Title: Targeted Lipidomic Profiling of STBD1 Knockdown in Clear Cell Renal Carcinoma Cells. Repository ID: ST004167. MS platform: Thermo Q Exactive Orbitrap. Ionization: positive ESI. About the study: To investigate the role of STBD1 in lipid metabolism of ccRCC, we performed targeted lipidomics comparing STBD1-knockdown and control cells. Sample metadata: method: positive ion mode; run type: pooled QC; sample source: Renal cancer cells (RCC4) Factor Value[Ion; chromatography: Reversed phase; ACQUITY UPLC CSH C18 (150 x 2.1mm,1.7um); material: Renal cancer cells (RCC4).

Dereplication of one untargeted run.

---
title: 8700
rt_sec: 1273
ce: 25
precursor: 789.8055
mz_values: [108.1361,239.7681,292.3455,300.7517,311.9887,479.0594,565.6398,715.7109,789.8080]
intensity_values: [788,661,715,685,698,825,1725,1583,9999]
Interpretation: Not annotated.

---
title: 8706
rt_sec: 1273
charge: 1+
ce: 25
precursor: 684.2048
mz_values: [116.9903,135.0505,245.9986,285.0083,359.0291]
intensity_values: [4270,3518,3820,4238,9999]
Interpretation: No confident match or formula.

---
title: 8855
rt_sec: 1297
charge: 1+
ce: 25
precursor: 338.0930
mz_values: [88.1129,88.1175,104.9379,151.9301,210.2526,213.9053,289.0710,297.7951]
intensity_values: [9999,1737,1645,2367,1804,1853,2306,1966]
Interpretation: Not annotated.

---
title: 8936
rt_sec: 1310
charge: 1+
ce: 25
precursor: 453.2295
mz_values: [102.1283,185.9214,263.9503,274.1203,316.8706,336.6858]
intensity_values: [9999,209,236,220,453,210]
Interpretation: No confident match or formula.

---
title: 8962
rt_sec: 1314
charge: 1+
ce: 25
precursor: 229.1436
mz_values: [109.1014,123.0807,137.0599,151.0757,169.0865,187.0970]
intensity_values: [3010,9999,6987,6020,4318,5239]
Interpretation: Ion C12H21O4+, likely [M+H]+ of C12H20O4; structure open.
Peak assignments: 109.1014 C8H13+ (loss of C4H8O4); 123.0807 C8H11O+ (loss of C4H10O3); 151.0757 C9H11O2+ (loss of C3H10O2); 169.0865 C9H13O3+ (loss of C3H8O); 187.0970 C9H15O4+ (loss of C3H6)

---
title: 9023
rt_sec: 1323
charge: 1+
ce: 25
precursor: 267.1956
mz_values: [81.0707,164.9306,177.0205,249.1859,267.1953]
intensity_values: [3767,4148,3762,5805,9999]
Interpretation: The ion is C16H27O3+.
Peak assignments: 81.0707 C6H9+ (loss of C10H18O3); 249.1859 C16H25O2+ (loss of H2O); 267.1953 precursor
Candidates for C16H26O3 [M+H]+, with the chance of each: Malfilanol B, COC(=O)C1=CC2CC(C)(C)CCC(C)(O)C2CC1 (0.24); Ilicic acid, methyl ester, C=C(C(=O)OC)C1CCC2(C)CCCC(C)(O)C2C1 (0.06); CC12OC3(CCCCC3)C(C)(OC13CCCCC3)O2 (0.05); other (0.65)
